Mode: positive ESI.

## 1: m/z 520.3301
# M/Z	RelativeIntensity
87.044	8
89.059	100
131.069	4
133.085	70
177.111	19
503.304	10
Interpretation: C22H46O12, seen as [M+NH4]+. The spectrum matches undecaethylene glycol, O(CCO)CCOCCOCCOCCOCCOCCOCCOCCOCCOCCO (MSI level 2). Retention 4.1 min.
Assigned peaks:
- 87.044 C4H7O2+
- 89.059 C4H9O2+ from *CCOCCO
- 131.069 C6H11O3+
- 133.085 C6H13O3+ from *CCOCCOCCO
- 177.111 C8H17O4+ from *CCOCCOCCOCCO
- 503.304 C22H47O12+ loss of NH3

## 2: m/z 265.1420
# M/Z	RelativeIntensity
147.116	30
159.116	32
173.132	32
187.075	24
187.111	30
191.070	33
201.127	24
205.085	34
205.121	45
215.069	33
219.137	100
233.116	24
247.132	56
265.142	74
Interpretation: Tentative: artemisinin (C15H22O5, [M+H-H2O]+), CC1CCC2C(C)C(=O)OC3OC4(C)CCC1C32OO4, or a close isomer. Retention 6.7 min.
Assigned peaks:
- 159.116 C12H15+
- 173.132 C13H17+ loss of C2H4O4
- 187.111 C13H15O+ loss of C2H6O3
- 201.127 C14H17O+ loss of CH2O2 + H2O
- 205.121 C13H17O2+ loss of C2H4O2
- 219.137 C14H19O2+ loss of CH2O2
- 247.132 C15H19O3+ loss of H2O
- 265.142 C15H21O4+ (precursor)

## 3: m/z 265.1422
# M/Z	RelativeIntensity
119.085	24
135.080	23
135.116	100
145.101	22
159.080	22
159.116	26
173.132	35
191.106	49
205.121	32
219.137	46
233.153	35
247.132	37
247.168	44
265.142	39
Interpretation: [M+H-H2O]+ of C15H22O5. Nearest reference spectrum artemisinin, CC1CCC2C(C)C(=O)OC3OC4(C)CCC1C32OO4; the fit is partial, so an isomer is as likely. Retention 7.8 min.
Assigned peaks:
- 119.085 C9H11+
- 135.080 C9H11O+
- 135.116 C10H15+
- 145.101 C11H13+
- 159.080 C11H11O+
- 159.116 C12H15+
- 173.132 C13H17+ loss of C2H4O4
- 191.106 C12H15O2+ loss of C3H6O2
- 205.121 C13H17O2+ loss of C2H4O2
- 219.137 C14H19O2+ loss of CH2O2
- 247.132 C15H19O3+ loss of H2O
- 265.142 C15H21O4+ (precursor)

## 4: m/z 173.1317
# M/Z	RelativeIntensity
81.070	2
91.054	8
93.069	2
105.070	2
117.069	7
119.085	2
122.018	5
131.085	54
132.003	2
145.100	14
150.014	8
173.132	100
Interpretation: Unknown. Retention 9.1 min.

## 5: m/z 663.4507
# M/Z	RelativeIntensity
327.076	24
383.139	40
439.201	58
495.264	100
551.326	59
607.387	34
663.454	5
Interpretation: C42H63O4P, seen as [M+H]+. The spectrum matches Tris(2,4-di-tert-butylphenyl)phosphate, CC(C)(C)c1ccc(OP(=O)(Oc2ccc(C(C)(C)C)cc2C(C)(C)C)Oc2ccc(C(C)(C)C)cc2C(C)(C)C)c(C(C)(C)C)c1 (MSI level 2). Retention 10.2 min.
Assigned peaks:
- 383.139 C22H24O4P+
- 439.201 C26H32O4P+
- 495.264 C30H40O4P+
- 551.326 C34H48O4P+
- 607.387 C38H56O4P+ loss of C4H8
- 663.454 C42H64O4P+ (precursor)

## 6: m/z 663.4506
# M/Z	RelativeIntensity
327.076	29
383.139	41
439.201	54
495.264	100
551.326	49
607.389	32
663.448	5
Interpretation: Tris(2,4-di-tert-butylphenyl)phosphate, C42H63O4P, [M+H]+, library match (level 2). SMILES C(C)(C)(C)c1ccc(OP(=O)(Oc2ccc(C(C)(C)C)cc2C(C)(C)C)Oc2ccc(C(C)(C)C)cc2C(C)(C)C)c(C(C)(C)C)c1. Retention 10.3 min.
Assigned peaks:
- 383.139 C22H24O4P+
- 439.201 C26H32O4P+
- 495.264 C30H40O4P+
- 551.326 C34H48O4P+
- 607.389 C38H56O4P+ loss of C4H8
- 663.448 C42H64O4P+ (precursor)

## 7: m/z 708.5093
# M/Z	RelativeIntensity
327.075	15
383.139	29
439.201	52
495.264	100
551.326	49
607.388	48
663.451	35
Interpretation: No confident match or formula. Retention 10.3 min.

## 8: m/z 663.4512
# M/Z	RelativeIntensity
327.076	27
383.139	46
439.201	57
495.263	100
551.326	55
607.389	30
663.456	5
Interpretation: [M+H]+ of Tris(2,4-di-tert-butylphenyl)phosphate (C42H63O4P); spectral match. CC(C)(C)c1ccc(OP(=O)(Oc2ccc(C(C)(C)C)cc2C(C)(C)C)Oc2ccc(C(C)(C)C)cc2C(C)(C)C)c(C(C)(C)C)c1. Retention 10.4 min.
Assigned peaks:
- 383.139 C22H24O4P+
- 439.201 C26H32O4P+
- 495.263 C30H40O4P+
- 551.326 C34H48O4P+
- 607.389 C38H56O4P+ loss of C4H8
- 663.456 C42H64O4P+ (precursor)

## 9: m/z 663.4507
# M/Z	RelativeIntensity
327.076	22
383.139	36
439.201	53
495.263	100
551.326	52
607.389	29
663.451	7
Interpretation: Neutral formula C42H63O4P ([M+H]+); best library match Tris(2,4-di-tert-butylphenyl)phosphate, SMILES CC(C)(C)c1ccc(OP(=O)(Oc2ccc(C(C)(C)C)cc2C(C)(C)C)Oc2ccc(C(C)(C)C)cc2C(C)(C)C)c(C(C)(C)C)c1. Regioisomers cannot be ruled out by MS2. Retention 10.5 min.
Assigned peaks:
- 383.139 C22H24O4P+
- 439.201 C26H32O4P+
- 495.263 C30H40O4P+
- 551.326 C34H48O4P+
- 607.389 C38H56O4P+ loss of C4H8
- 663.451 C42H64O4P+ (precursor)

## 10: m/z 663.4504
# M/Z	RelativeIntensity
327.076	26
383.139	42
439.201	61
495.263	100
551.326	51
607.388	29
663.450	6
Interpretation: Level 2: Tris(2,4-di-tert-butylphenyl)phosphate | C42H63O4P | [M+H]+ | CC(C)(C)c1ccc(OP(=O)(Oc2ccc(C(C)(C)C)cc2C(C)(C)C)Oc2ccc(C(C)(C)C)cc2C(C)(C)C)c(C(C)(C)C)c1. Retention 10.7 min.
Assigned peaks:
- 383.139 C22H24O4P+
- 439.201 C26H32O4P+
- 495.263 C30H40O4P+
- 551.326 C34H48O4P+
- 607.388 C38H56O4P+ loss of C4H8
- 663.450 C42H64O4P+ (precursor)

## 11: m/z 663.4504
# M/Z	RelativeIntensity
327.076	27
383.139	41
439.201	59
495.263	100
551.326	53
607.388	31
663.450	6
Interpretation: Tris(2,4-di-tert-butylphenyl)phosphate, C42H63O4P, [M+H]+, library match (level 2). SMILES CC(C)(C)c1ccc(OP(=O)(Oc2ccc(C(C)(C)C)cc2C(C)(C)C)Oc2ccc(C(C)(C)C)cc2C(C)(C)C)c(C(C)(C)C)c1. Retention 10.8 min.
Assigned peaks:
- 383.139 C22H24O4P+
- 439.201 C26H32O4P+
- 495.263 C30H40O4P+
- 551.326 C34H48O4P+
- 607.388 C38H56O4P+ loss of C4H8
- 663.450 C42H64O4P+ (precursor)

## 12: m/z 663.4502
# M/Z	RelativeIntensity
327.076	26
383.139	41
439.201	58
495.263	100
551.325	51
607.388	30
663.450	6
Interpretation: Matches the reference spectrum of Tris(2,4-di-tert-butylphenyl)phosphate. Formula C42H63O4P, ion [M+H]+, structure C(C)(C)(C)c1cc(C(C)(C)C)ccc1OP(=O)(Oc1ccc(C(C)(C)C)cc1C(C)(C)C)Oc1ccc(C(C)(C)C)cc1C(C)(C)C. Retention 10.9 min.
Assigned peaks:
- 383.139 C22H24O4P+
- 439.201 C26H32O4P+
- 495.263 C30H40O4P+
- 551.325 C34H48O4P+
- 607.388 C38H56O4P+ loss of C4H8
- 663.450 C42H64O4P+ (precursor)

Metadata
Source given for the study: environmental samples
Mass spectrometer: Q Exactive
Extract: solid phase extraction (PPL), methanol
Method: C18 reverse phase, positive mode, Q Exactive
Material: soil dissolved organic matter
Title: Soil DOM
Keywords: DOM, Dissolved Organic Matter, Environmnetal Metabolomics, Soil
